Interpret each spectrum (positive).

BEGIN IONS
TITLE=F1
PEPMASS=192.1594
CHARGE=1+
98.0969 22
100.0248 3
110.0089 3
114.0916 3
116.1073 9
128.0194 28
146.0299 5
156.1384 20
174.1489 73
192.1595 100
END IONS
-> C9H21NO3, seen as [M+H]+; assigned to Triisopropanolamine, CC(O)CN(CC(C)O)CC(C)O. (p = 0.91). RT 0.8 min.
Chance of each structure for C9H21NO3 [M+H]+: Triisopropanolamine, CC(O)CN(CC(C)O)CC(C)O 91% | not listed 9%
Fragment ions: 98.0969 C6H12N+ loss of C3H10O3 | 114.0916 C6H12NO+ loss of C3H10O2 | 116.1073 C6H14NO+ loss of C3H8O2 | 156.1384 C9H18NO+ loss of 2 H2O | 174.1489 C9H20NO2+ loss of H2O | 192.1595 C9H22NO3+ (precursor)

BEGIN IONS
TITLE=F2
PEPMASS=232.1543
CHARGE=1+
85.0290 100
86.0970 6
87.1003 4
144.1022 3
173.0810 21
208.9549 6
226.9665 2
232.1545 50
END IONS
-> CAR 4:0, C11H21NO4, [M+H]+; acylcarnitine by its class-specific fragments. The spectrum gives chain length, not branching or attachment site. RT 2.3 min.
Fragment ions: 85.0290 C4H5O2+ loss of C7H17NO2 | 86.0970 C5H12N+ loss of C6H10O4 | 173.0810 C8H13O4+ loss of C3H9N | 232.1545 C11H22NO4+ (precursor)

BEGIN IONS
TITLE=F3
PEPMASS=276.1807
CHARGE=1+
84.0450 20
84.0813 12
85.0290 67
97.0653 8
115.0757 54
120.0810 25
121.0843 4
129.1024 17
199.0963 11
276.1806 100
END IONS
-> Likely formula C13H25NO5 ([M+H]+, ion C13H26NO5+). (p = 0.90). RT 1.6 min.
Fragment ions: 84.0450 C4H6NO+ loss of C9H20O4 | 84.0813 C5H10N+ loss of C8H16O5 | 85.0290 C4H5O2+ loss of C9H21NO3 | 97.0653 C6H9O+ loss of C7H17NO4 | 115.0757 C6H11O2+ loss of C7H15NO3 | 120.0810 C8H10N+ loss of C5H16O5 | 199.0963 C10H15O4+ loss of C3H11NO | 276.1806 C13H26NO5+ (precursor)

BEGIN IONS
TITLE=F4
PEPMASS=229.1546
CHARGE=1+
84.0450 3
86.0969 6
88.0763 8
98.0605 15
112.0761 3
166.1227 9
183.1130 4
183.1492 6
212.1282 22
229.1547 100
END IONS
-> Composition C11H21N2O3+; not identified further. (p = 0.96). RT 0.9 min.
Fragment ions: 84.0450 C4H6NO+ loss of C7H15NO2 | 86.0969 C5H12N+ loss of C6H9NO3 | 88.0763 C4H10NO+ loss of C7H11NO2 | 98.0605 C5H8NO+ loss of C6H13NO2 | 112.0761 C6H10NO+ loss of C5H11NO2 | 166.1227 C10H16NO+ loss of CH5NO2 | 183.1130 C9H15N2O2+ loss of C2H6O | 183.1492 C10H19N2O+ loss of CH2O2 | 212.1282 C11H18NO3+ loss of NH3 | 229.1547 C11H21N2O3+ (precursor)

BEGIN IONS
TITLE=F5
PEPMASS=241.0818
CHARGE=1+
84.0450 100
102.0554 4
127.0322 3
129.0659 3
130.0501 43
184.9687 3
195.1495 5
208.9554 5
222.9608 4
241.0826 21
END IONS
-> Composition C10H13N2O5+; not identified further. (p = 0.99). RT 0.8 min.
Chance of each structure for C10H14N2O6 [M+H-H2O]+: PyroGlu-Glu, O=C(O)CCC(NC(=O)C1CCC(=O)N1)C(=O)O 21% | O=C(O)CCC1N=C(O)C(CCC(=O)O)N=C1O 4% | NC(CCC(=O)O)C(=O)N1C(=O)CCC1C(=O)O (in silico) 3% | not listed 72%
Fragment ions: 84.0450 C4H6NO+ loss of C6H7NO4 | 102.0554 C4H8NO2+ loss of C6H5NO3 | 130.0501 C5H8NO3+ loss of C5H5NO2 | 241.0826 C10H13N2O5+ (precursor)

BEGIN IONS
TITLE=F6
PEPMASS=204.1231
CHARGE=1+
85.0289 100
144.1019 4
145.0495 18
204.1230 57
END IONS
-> Composition C9H18NO4+; not identified further. (p = 1.00). RT 0.8 min.
Fragment ions: 85.0289 C4H5O2+ loss of C5H13NO2 | 144.1019 C7H14NO2+ loss of C2H4O2 | 145.0495 C6H9O4+ loss of C3H9N | 204.1230 C9H18NO4+ (precursor)

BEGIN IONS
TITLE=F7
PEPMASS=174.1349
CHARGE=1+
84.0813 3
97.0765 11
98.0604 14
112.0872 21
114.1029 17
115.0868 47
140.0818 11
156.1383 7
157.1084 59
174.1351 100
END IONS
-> Likely formula C6H15N5O ([M+H]+, ion C6H16N5O+). (p = 0.94). RT 0.9 min.
Chance of each structure for C6H15N5O [M+H]+: 2-amino-5-carbamimidamidopentanimidic acid, N=C(N)NCCCC(N)C(N)=O 23% | 4-(diaminomethylideneamino)butylurea, N=C(N)NCCCCNC(N)=O (in silico) 6% | not listed 71%
Fragment ions: 97.0765 C5H9N2+ loss of CH7N3O | 112.0872 C5H10N3+ loss of CH6N2O | 114.1029 C5H12N3+ loss of CH4N2O | 115.0868 C5H11N2O+ loss of CH5N3 | 157.1084 C6H13N4O+ loss of NH3 | 174.1351 C6H16N5O+ (precursor)

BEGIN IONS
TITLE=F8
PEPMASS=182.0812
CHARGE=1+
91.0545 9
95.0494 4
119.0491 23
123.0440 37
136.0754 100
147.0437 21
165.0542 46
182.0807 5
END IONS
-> C9H11NO3, seen as [M+H]+; assigned to Tyrosine, NC(Cc1ccc(O)cc1)C(=O)O. Likely class: Carboxylic acids and derivatives. (p = 0.92). RT 0.9 min.
Chance of each structure for C9H11NO3 [M+H]+: Tyrosine, NC(Cc1ccc(O)cc1)C(=O)O 92% | not listed 8%
Fragment ions: 91.0545 C7H7+ benzyl/tropylium | 119.0491 C8H7O+ loss of CH5NO2 | 123.0440 C7H7O2+ loss of C2H5NO | 136.0754 C8H10NO+ tyrosine immonium | 147.0437 C9H7O2+ loss of H2O + NH3 | 165.0542 C9H9O3+ loss of NH3 | 182.0807 C9H12NO3+ (precursor)

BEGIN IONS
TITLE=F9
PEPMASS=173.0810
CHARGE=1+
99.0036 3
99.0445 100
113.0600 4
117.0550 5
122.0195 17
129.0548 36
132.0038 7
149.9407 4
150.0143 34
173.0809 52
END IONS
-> Composition C8H13O4+; not identified further. Possibly formed in the source. (p = 0.98). RT 2.0 min.
Fragment ions: 99.0445 C5H7O2+ loss of C3H6O2 | 117.0550 C5H9O3+ loss of C3H4O | 129.0548 C6H9O3+ loss of C2H4O | 173.0809 C8H13O4+ (precursor)

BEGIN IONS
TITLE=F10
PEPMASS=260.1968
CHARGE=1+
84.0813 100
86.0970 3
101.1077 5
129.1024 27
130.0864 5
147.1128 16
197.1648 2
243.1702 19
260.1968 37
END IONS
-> Neutral formula C12H25N3O3 ([M+H]+); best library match H-Lys-Leu-OH, SMILES CC(C)CC(NC(=O)C(N)CCCCN)C(=O)O. The isomer Lysyl-Isoleucine (CCC(C)C(NC(=O)C(N)CCCCN)C(=O)O) fits about as well. RT 0.7 min.
Fragment ions: 84.0813 C5H10N+ loss of C7H16N2O3 | 86.0970 C5H12N+ loss of C7H14N2O3 | 101.1077 C5H13N2+ loss of C7H13NO3 | 129.1024 C6H13N2O+ loss of C6H13NO2 | 130.0864 C6H12NO2+ loss of C6H14N2O | 147.1128 C6H15N2O2+ loss of C6H11NO | 197.1648 C11H21N2O+ loss of CH5NO2 | 243.1702 C12H23N2O3+ loss of NH3 | 260.1968 C12H26N3O3+ (precursor)

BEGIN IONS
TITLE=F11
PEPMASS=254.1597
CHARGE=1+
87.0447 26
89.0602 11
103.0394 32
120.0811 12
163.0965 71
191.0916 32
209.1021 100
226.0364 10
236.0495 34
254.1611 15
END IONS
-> Likely formula C10H20O6 ([M+NH4]+, ion C10H24NO6+). (p = 0.93). RT 1.5 min.
Chance of each structure for C10H20O6 [M+NH4]+: ethyl 2-[2-[2-(2-hydroxyethoxy)ethoxy]ethoxy]acetate, CCOC(=O)COCCOCCOCCO 23% | not listed 77%
Fragment ions: 87.0447 C4H7O2+ loss of C6H17NO4 | 89.0602 C4H9O2+ loss of C6H15NO4 | 103.0394 C4H7O3+ loss of C6H17NO3 | 163.0965 C7H15O4+ loss of C3H9NO2 | 191.0916 C8H15O5+ loss of C2H9NO | 209.1021 C8H17O6+ loss of C2H7N | 254.1611 C10H24NO6+ (precursor)

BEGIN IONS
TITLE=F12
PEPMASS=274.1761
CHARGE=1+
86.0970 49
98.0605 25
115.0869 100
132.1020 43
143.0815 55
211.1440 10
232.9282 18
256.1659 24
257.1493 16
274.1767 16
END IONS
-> Likely formula C12H23N3O4 ([M+H]+, ion C12H24N3O4+). (p = 0.94). RT 2.5 min.
Chance of each structure for C12H23N3O4 [M+H]+: Ala-Ala-Leu, CC(C)CC(NC(=O)C(C)NC(=O)C(C)N)C(=O)O 19% | Ala-Ala-Ile, CCC(C)C(NC(=O)C(C)NC(=O)C(C)N)C(=O)O 14% | not listed 67%
Fragment ions: 86.0970 C5H12N+ loss of C7H12N2O4 | 98.0605 C5H8NO+ loss of C7H16N2O3 | 115.0869 C5H11N2O+ loss of C7H13NO3 | 132.1020 C6H14NO2+ loss of C6H10N2O2 | 143.0815 C6H11N2O2+ loss of C6H13NO2 | 211.1440 C11H19N2O2+ loss of CH5NO2 | 256.1659 C12H22N3O3+ loss of H2O | 274.1767 C12H24N3O4+ (precursor)

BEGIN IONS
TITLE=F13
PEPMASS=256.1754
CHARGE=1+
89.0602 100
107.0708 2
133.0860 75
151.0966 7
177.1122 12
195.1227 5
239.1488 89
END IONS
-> C10H22O6, seen as [M+NH4]+; assigned to pentaethylene glycol, OCCOCCOCCOCCOCCO. Likely class: Organooxygen compounds. (p = 0.91). RT 2.5 min.
Chance of each structure for C10H22O6 [M+NH4]+: pentaethylene glycol, OCCOCCOCCOCCOCCO 91% | not listed 9%
Fragment ions: 89.0602 C4H9O2+ loss of C6H17NO4 | 133.0860 C6H13O3+ loss of C4H13NO3 | 151.0966 C6H15O4+ loss of C4H11NO2 | 177.1122 C8H17O4+ loss of C2H9NO2 | 195.1227 C8H19O5+ loss of C2H7NO | 239.1488 C10H23O6+ loss of NH3

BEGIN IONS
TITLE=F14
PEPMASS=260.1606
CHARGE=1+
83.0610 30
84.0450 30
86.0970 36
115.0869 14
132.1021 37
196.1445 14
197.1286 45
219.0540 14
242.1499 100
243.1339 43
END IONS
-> Likely formula C11H21N3O4 ([M+H]+, ion C11H22N3O4+). Likely class: Carboxylic acids and derivatives. (p = 0.97). RT 1.9 min.
Chance of each structure for C11H21N3O4 [M+H]+: Gln-Ile, CCC(C)C(NC(=O)C(N)CCC(N)=O)C(=O)O 10% | Gln-Leu, CC(C)CC(NC(=O)C(N)CCC(N)=O)C(=O)O 6% | not listed 84%
Fragment ions: 83.0610 C4H7N2+ loss of C7H15NO4 | 84.0450 C4H6NO+ loss of C7H16N2O3 | 86.0970 C5H12N+ loss of C6H10N2O4 | 115.0869 C5H11N2O+ loss of C6H11NO3 | 132.1021 C6H14NO2+ loss of C5H8N2O2 | 196.1445 C10H18N3O+ loss of CH2O2 + H2O | 197.1286 C10H17N2O2+ loss of CH5NO2 | 242.1499 C11H20N3O3+ loss of H2O | 243.1339 C11H19N2O4+ loss of NH3

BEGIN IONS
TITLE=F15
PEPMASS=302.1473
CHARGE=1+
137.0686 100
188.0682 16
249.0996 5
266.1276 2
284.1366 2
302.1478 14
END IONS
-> Likely formula C14H21N3O3 ([M+Na]+, ion C14H21N3NaO3+). (p = 0.96). RT 1.2 min.
Fragment ions: 137.0686 C5H10N2NaO+ loss of C9H11NO2 | 188.0682 C9H11NNaO2+ loss of C5H10N2O | 302.1478 C14H21N3NaO3+ (precursor)

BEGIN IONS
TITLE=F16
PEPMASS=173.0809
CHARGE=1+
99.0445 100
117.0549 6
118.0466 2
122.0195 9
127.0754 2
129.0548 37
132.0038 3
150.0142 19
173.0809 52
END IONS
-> Composition C8H13O4+; not identified further. (p = 0.98). RT 2.4 min.
Fragment ions: 99.0445 C5H7O2+ loss of C3H6O2 | 117.0549 C5H9O3+ loss of C3H4O | 129.0548 C6H9O3+ loss of C2H4O | 173.0809 C8H13O4+ (precursor)

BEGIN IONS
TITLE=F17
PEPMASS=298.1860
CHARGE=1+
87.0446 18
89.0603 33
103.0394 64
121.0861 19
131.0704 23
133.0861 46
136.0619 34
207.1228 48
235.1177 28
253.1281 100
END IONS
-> Likely formula C12H24O7 ([M+NH4]+, ion C12H28NO7+). (p = 0.97). RT 2.5 min.
Chance of each structure for C12H24O7 [M+NH4]+: CCOC(=O)COCCOCCOCCOCCO 48% | not listed 52%
Fragment ions: 87.0446 C4H7O2+ | 89.0603 C4H9O2+ | 103.0394 C4H7O3+ loss of C8H21NO4 | 121.0861 C5H13O3+ loss of C7H15NO4 | 131.0704 C6H11O3+ loss of C6H17NO4 | 133.0861 C6H13O3+ loss of C6H15NO4 | 207.1228 C9H19O5+ loss of C3H9NO2 | 235.1177 C10H19O6+ loss of C2H9NO | 253.1281 C10H21O7+ loss of C2H7N

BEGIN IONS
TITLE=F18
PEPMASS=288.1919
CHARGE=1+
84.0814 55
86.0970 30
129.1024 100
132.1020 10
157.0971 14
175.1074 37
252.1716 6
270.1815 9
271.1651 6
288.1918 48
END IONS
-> Likely formula C13H25N3O4 ([M+H]+, ion C13H26N3O4+). Likely class: Carboxylic acids and derivatives. (p = 0.99). RT 2.7 min.
Chance of each structure for C13H25N3O4 [M+H]+: CC(C)CC(NC(=O)C(CCCCN)NC=O)C(=O)O (in silico) 8% | [(2S)-2-formamidohexanoyl] (2S)-2,6-diaminohexanoate, CCCCC(NC=O)C(=O)OC(=O)C(N)CCCCN 4% | CCC(C)C(NC(=O)C(CCCCN)NC=O)C(=O)O (in silico) 4% | not listed 84%
Fragment ions: 84.0814 C5H10N+ | 86.0970 C5H12N+ | 129.1024 C6H13N2O+ loss of C7H13NO3 | 132.1020 C6H14NO2+ loss of C7H12N2O2 | 157.0971 C7H13N2O2+ loss of C6H13NO2 | 175.1074 C7H15N2O3+ loss of C6H11NO | 252.1716 C13H22N3O2+ loss of 2 H2O | 270.1815 C13H24N3O3+ loss of H2O | 271.1651 C13H23N2O4+ loss of NH3 | 288.1918 C13H26N3O4+ (precursor)

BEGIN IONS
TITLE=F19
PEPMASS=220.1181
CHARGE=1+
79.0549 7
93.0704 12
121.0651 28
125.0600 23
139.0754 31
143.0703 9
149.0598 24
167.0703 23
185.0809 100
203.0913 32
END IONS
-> Composition C9H18NO5+; not identified further. (p = 1.00). RT 2.7 min.
Fragment ions: 79.0549 C6H7+ loss of C3H11NO5 | 93.0704 C7H9+ loss of C2H9NO5 | 121.0651 C8H9O+ loss of CH9NO4 | 125.0600 C7H9O2+ loss of C2H9NO3 | 139.0754 C8H11O2+ loss of CH7NO3 | 143.0703 C7H11O3+ loss of C2H7NO2 | 149.0598 C9H9O2+ loss of H9NO3 | 167.0703 C9H11O3+ loss of 2 H2O + NH3 | 185.0809 C9H13O4+ loss of H2O + NH3 | 203.0913 C9H15O5+ loss of NH3

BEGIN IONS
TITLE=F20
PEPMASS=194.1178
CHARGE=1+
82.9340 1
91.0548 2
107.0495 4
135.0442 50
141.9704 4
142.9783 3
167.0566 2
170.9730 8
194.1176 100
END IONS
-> Composition C11H16NO2+; not identified further. (p = 0.99). RT 1.9 min.
Fragment ions: 107.0495 C7H7O+ loss of C4H9NO | 135.0442 C8H7O2+ loss of C3H9N | 194.1176 C11H16NO2+ (precursor)

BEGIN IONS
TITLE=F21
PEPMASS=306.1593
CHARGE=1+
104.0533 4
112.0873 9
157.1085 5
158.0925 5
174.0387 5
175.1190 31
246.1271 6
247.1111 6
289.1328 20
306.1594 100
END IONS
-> Likely formula C11H23N5O3S ([M+H]+, ion C11H24N5O3S+). (p = 0.99). RT 0.7 min.
Chance of each structure for C11H23N5O3S [M+H]+: Arginylmethionine, CSCCC(NC(=O)C(N)CCCNC(=N)N)C(=O)O 21% | methionylarginine, CSCCC(N)C(=O)NC(CCCNC(=N)N)C(=O)O 6% | not listed 73%
Fragment ions: 104.0533 C4H10NS+ | 112.0873 C5H10N3+ loss of C6H14N2O3S | 157.1085 C6H13N4O+ loss of C5H11NO2S | 158.0925 C6H12N3O2+ loss of C5H12N2OS | 175.1190 C6H15N4O2+ loss of C5H9NOS | 246.1271 C10H20N3O2S+ loss of CH4N2O | 247.1111 C10H19N2O3S+ loss of CH5N3 | 289.1328 C11H21N4O3S+ loss of NH3 | 306.1594 C11H24N5O3S+ (precursor)

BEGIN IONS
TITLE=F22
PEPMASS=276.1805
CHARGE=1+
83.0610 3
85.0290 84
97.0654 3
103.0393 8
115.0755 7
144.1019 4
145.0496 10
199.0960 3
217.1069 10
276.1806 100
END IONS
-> Fragments are those of a acylcarnitine. Mass fits CAR 6:0;O, C13H25NO5, as [M+H]+. RT 2.4 min.
Fragment ions: 85.0290 C4H5O2+ loss of C9H21NO3 | 103.0393 C4H7O3+ loss of C9H19NO2 | 115.0755 C6H11O2+ loss of C7H15NO3 | 144.1019 C7H14NO2+ loss of C6H12O3 | 145.0496 C6H9O4+ loss of C7H17NO | 217.1069 C10H17O5+ loss of C3H9N | 276.1806 C13H26NO5+ (precursor)

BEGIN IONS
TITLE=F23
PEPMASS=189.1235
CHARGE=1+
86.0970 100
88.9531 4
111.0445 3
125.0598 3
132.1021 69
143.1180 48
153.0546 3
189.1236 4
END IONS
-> Likely formula C8H16N2O3 ([M+H]+, ion C8H17N2O3+). (p = 0.97). RT 1.8 min.
Chance of each structure for C8H16N2O3 [M+H]+: Gly-Ile, CCC(C)C(NC(=O)CN)C(=O)O 15% | Gly-Leu, CC(C)CC(NC(=O)CN)C(=O)O 12% | not listed 73%
Fragment ions: 86.0970 C5H12N+ loss of C3H5NO3 | 132.1021 C6H14NO2+ loss of C2H3NO | 143.1180 C7H15N2O+ loss of CH2O2 | 189.1236 C8H17N2O3+ (precursor)

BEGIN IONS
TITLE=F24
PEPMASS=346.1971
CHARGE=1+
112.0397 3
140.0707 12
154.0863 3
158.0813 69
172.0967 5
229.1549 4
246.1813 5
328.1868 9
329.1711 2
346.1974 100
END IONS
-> Likely formula C15H27N3O6 ([M+H]+, ion C15H28N3O6+). (p = 1.00). RT 1.0 min.
Chance of each structure for C15H27N3O6 [M+H]+: O=C(O)CCC(=O)NCCCCNCCCNC(=O)CCC(=O)O (in silico) 22% | not listed 78%
Fragment ions: 112.0397 C5H6NO2+ | 140.0707 C7H10NO2+ | 154.0863 C8H12NO2+ loss of C7H16N2O4 | 158.0813 C7H12NO3+ loss of C8H16N2O3 | 172.0967 C8H14NO3+ loss of C7H14N2O3 | 229.1549 C11H21N2O3+ loss of C4H7NO3 | 246.1813 C11H24N3O3+ loss of C4H4O3 | 328.1868 C15H26N3O5+ loss of H2O | 346.1974 C15H28N3O6+ (precursor)

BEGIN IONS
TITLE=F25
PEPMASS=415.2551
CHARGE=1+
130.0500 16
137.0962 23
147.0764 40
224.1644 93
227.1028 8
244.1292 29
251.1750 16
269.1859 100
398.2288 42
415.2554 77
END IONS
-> Likely formula C19H34N4O6 ([M+H]+, ion C19H35N4O6+). (p = 0.85). RT 2.4 min.
Fragment ions: 130.0500 C5H8NO3+ | 137.0962 C9H13O+ | 147.0764 C5H11N2O3+ | 224.1644 C13H22NO2+ loss of C6H13N3O4 | 227.1028 C10H15N2O4+ loss of C9H20N2O2 | 244.1292 C10H18N3O4+ loss of C9H17NO2 | 269.1859 C14H25N2O3+ loss of C5H10N2O3 | 398.2288 C19H32N3O6+ loss of NH3 | 415.2554 C19H35N4O6+ (precursor)

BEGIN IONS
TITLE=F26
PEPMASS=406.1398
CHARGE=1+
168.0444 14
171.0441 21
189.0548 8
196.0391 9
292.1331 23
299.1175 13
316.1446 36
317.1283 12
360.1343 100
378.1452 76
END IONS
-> Likely formula C22H19N3O5 ([M+H]+, ion C22H20N3O5+). (p = 0.72). RT 1.4 min.
Fragment ions: 168.0444 C11H6NO+ | 171.0441 C11H7O2+ | 189.0548 C11H9O3+ | 292.1331 C19H18NO2+ loss of C3H2N2O3 | 316.1446 C20H18N3O+ loss of C2H2O4 | 317.1283 C20H17N2O2+ loss of C2H3NO3 | 360.1343 C21H18N3O3+ loss of CH2O2 | 378.1452 C21H20N3O4+ loss of CO

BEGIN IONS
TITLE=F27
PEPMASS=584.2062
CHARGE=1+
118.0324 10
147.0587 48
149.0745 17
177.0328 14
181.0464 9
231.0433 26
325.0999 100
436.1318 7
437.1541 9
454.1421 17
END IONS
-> Likely formula C21H37N5O10S2 ([M+H]+, ion C21H38N5O10S2+). Likely class: Carboxylic acids and derivatives. (p = 0.91). RT 2.7 min.
Chance of each structure for C21H37N5O10S2 [M+H]+: CC(C)(CO)C(O)C(=O)NCCC(=O)NCCSSCC(NC(=O)CCC(N)C(=O)O)C(=O)NCC(=O)O (in silico) 20% | not listed 80%
Fragment ions: 118.0324 C4H8NOS+ | 147.0587 C5H11N2OS+ | 149.0745 C5H13N2OS+ | 177.0328 C5H9N2O3S+ | 437.1541 C16H29N4O6S2+ loss of C5H9NO4

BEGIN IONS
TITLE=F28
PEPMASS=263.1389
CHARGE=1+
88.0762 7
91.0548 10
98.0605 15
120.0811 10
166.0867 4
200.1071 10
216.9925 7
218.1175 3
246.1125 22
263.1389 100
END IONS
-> Composition C14H19N2O3+; not identified further. Likely class: Carboxylic acids and derivatives. (p = 1.00). RT 1.2 min.
Fragment ions: 88.0762 C4H10NO+ loss of C10H9NO2 | 91.0548 C7H7+ loss of C7H12N2O3 | 98.0605 C5H8NO+ loss of C9H11NO2 | 120.0811 C8H10N+ loss of C6H9NO3 | 166.0867 C9H12NO2+ loss of C5H7NO | 200.1071 C13H14NO+ loss of CH5NO2 | 218.1175 C13H16NO2+ loss of CH3NO | 246.1125 C14H16NO3+ loss of NH3 | 263.1389 C14H19N2O3+ (precursor)

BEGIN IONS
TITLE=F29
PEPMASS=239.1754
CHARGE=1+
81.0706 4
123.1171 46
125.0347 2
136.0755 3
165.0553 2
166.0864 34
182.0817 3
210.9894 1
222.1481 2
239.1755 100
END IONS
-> Likely formula C13H22N2O2 ([M+H]+, ion C13H23N2O2+). (p = 0.96). RT 1.3 min.
Chance of each structure for C13H22N2O2 [M+H]+: 1-(2,2,6,6-tetramethylpiperidin-4-yl)pyrrolidine-2,5-dione, CC1(C)CC(N2C(=O)CCC2=O)CC(C)(C)N1 49% | 1-(2,2,6,6-tetramethylpiperidin-4-yl)pyrrolidine-2,4-dione, CC1(C)CC(N2CC(=O)CC2=O)CC(C)(C)N1 12% | 3-(2,2,6,6-tetramethylpiperidin-4-yl)pyrrolidine-2,5-dione, CC1(C)CC(C2CC(=O)NC2=O)CC(C)(C)N1 4% | not listed 35%
Fragment ions: 81.0706 C6H9+ loss of C7H14N2O2 | 123.1171 C9H15+ loss of C4H8N2O2 | 125.0347 C5H5N2O2+ loss of C8H18 | 136.0755 C8H10NO+ loss of C5H13NO | 166.0864 C9H12NO2+ loss of C4H11N | 239.1755 C13H23N2O2+ (precursor)

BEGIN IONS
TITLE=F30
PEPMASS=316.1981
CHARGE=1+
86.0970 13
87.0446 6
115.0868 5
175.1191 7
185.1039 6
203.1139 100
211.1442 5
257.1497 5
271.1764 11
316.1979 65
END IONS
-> Likely formula C13H25N5O4 ([M+H]+, ion C13H26N5O4+). (p = 0.97). RT 2.8 min.
Fragment ions: 86.0970 C5H12N+ | 87.0446 C4H7O2+ | 115.0868 C5H11N2O+ | 175.1191 C6H15N4O2+ loss of C7H11NO2 | 185.1039 C7H13N4O2+ loss of C6H13NO2 | 203.1139 C7H15N4O3+ loss of C6H11NO | 211.1442 C11H19N2O2+ loss of C2H7N3O2 | 257.1497 C12H21N2O4+ loss of CH5N3 | 271.1764 C12H23N4O3+ loss of CH3NO | 316.1979 C13H26N5O4+ (precursor)

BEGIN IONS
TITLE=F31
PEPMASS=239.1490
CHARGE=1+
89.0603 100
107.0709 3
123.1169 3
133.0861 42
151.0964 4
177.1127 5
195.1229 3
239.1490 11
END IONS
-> Composition C10H23O6+; not identified further. Possibly formed in the source. (p = 1.00). RT 2.1 min.
Fragment ions: 89.0603 C4H9O2+ loss of C6H14O4 | 133.0861 C6H13O3+ loss of C4H10O3 | 177.1127 C8H17O4+ loss of C2H6O2 | 239.1490 C10H23O6+ (precursor)

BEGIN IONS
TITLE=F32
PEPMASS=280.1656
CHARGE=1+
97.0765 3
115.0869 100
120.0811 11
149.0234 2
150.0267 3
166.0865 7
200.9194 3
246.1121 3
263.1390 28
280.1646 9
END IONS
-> Likely formula C14H21N3O3 ([M+H]+, ion C14H22N3O3+). (p = 0.98). RT 1.4 min.
Chance of each structure for C14H21N3O3 [M+H]+: 2-[[(2R)-2,5-diaminopentanoyl]amino]-3-phenylpropanoic acid, NCCCC(N)C(=O)NC(Cc1ccccc1)C(=O)O (in silico) 13% | not listed 87%
Fragment ions: 115.0869 C5H11N2O+ loss of C9H11NO2 | 120.0811 C8H10N+ loss of C6H12N2O3 | 166.0865 C9H12NO2+ loss of C5H10N2O | 263.1390 C14H19N2O3+ loss of NH3 | 280.1646 C14H22N3O3+ (precursor)

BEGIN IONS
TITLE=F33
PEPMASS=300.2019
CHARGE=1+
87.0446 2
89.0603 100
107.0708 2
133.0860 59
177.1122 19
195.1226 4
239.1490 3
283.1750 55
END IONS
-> C12H26O7, seen as [M+NH4]+; assigned to Hexaethylene glycol, OCCOCCOCCOCCOCCOCCO. (p = 0.95). RT 2.8 min.
Chance of each structure for C12H26O7 [M+NH4]+: Hexaethylene glycol, OCCOCCOCCOCCOCCOCCO 95% | not listed 5%
Fragment ions: 89.0603 C4H9O2+ | 133.0860 C6H13O3+ loss of C6H17NO4 | 283.1750 C12H27O7+ loss of NH3

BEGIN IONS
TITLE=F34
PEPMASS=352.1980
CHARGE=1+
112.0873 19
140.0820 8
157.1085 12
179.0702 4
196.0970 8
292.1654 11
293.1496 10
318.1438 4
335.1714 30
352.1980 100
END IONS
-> Likely formula C16H25N5O4 ([M+H]+, ion C16H26N5O4+). (p = 0.99). RT 2.0 min.
Fragment ions: 112.0873 C5H10N3+ | 140.0820 C6H10N3O+ | 157.1085 C6H13N4O+ loss of C10H13NO3 | 179.0702 C10H11O3+ loss of C6H15N5O | 196.0970 C10H14NO3+ loss of C6H12N4O | 293.1496 C15H21N2O4+ loss of CH5N3 | 335.1714 C16H23N4O4+ loss of NH3 | 352.1980 C16H26N5O4+ (precursor)

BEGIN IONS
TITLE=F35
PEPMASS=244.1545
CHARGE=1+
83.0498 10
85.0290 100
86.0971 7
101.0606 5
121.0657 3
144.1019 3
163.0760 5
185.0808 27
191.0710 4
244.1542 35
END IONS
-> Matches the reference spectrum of CAR 5:1: C12H22NO4, ion [M]+. The chain is known only by its carbons and double bonds. RT 2.8 min.
Fragment ions: 83.0498 C5H7O+ loss of C7H15NO3 | 85.0290 C4H5O2+ loss of C8H17NO2 | 101.0606 C5H9O2+ loss of C7H13NO2 | 144.1019 C7H14NO2+ loss of C5H8O2 | 185.0808 C9H13O4+ loss of C3H9N | 244.1542 C12H22NO4+ (precursor)

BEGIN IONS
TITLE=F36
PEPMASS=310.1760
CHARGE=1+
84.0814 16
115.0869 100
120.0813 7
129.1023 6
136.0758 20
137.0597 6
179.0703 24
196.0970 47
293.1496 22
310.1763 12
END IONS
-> Likely formula C15H23N3O4 ([M+H]+, ion C15H24N3O4+). (p = 0.97). RT 1.5 min.
Chance of each structure for C15H23N3O4 [M+H]+: COC(=O)C(Cc1ccc(O)cc1)NC(=O)C(N)CCCN (in silico) 19% | not listed 81%
Fragment ions: 84.0814 C5H10N+ | 115.0869 C5H11N2O+ loss of C10H13NO3 | 120.0813 C8H10N+ loss of C7H14N2O4 | 129.1023 C6H13N2O+ loss of C9H11NO3 | 136.0758 C8H10NO+ loss of C7H14N2O3 | 137.0597 C8H9O2+ loss of C7H15N3O2 | 179.0703 C10H11O3+ loss of C5H13N3O | 196.0970 C10H14NO3+ loss of C5H10N2O | 293.1496 C15H21N2O4+ loss of NH3 | 310.1763 C15H24N3O4+ (precursor)

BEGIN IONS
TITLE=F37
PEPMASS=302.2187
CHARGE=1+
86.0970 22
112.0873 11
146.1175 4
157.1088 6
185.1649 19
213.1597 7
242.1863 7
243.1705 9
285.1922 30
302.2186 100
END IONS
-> Likely formula C13H27N5O3 ([M+H]+, ion C13H28N5O3+). (p = 0.97). RT 2.4 min.
Fragment ions: 86.0970 C5H12N+ | 112.0873 C5H10N3+ loss of C8H18N2O3 | 146.1175 C7H16NO2+ loss of C6H12N4O | 157.1088 C6H13N4O+ loss of C7H15NO2 | 185.1649 C10H21N2O+ loss of C3H7N3O2 | 213.1597 C11H21N2O2+ loss of C2H7N3O | 242.1863 C12H24N3O2+ loss of CH4N2O | 243.1705 C12H23N2O3+ loss of CH5N3 | 285.1922 C13H25N4O3+ loss of NH3 | 302.2186 C13H28N5O3+ (precursor)

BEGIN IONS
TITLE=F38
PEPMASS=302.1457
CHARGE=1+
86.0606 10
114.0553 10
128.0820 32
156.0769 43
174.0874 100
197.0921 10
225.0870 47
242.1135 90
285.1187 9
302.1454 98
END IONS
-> Likely formula C11H19N5O5 ([M+H]+, ion C11H20N5O5+). Likely class: Carboxylic acids and derivatives. (p = 0.98). RT 0.9 min.
Chance of each structure for C11H19N5O5 [M+H]+: N=C(N)NCCCC(=O)C(=O)NC(CCC(N)=O)C(=O)O (in silico) 13% | not listed 87%
Fragment ions: 86.0606 C4H8NO+ | 114.0553 C5H8NO2+ loss of C6H12N4O3 | 128.0820 C5H10N3O+ loss of C6H10N2O4 | 156.0769 C6H10N3O2+ loss of C5H10N2O3 | 174.0874 C6H12N3O3+ loss of C5H8N2O2 | 197.0921 C9H13N2O3+ loss of C2H7N3O2 | 225.0870 C10H13N2O4+ loss of CH7N3O | 242.1135 C10H16N3O4+ loss of CH4N2O | 302.1454 C11H20N5O5+ (precursor)

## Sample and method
Species: Pseudo-nitzschia antarctica
MS platform: Q Exactive
This injection: extract: 20% methanol; material: cell extract; method: Q Exactive, positive mode, top5 DDA
Project: Pseudonitzschia Cell Extracts 191228
Repository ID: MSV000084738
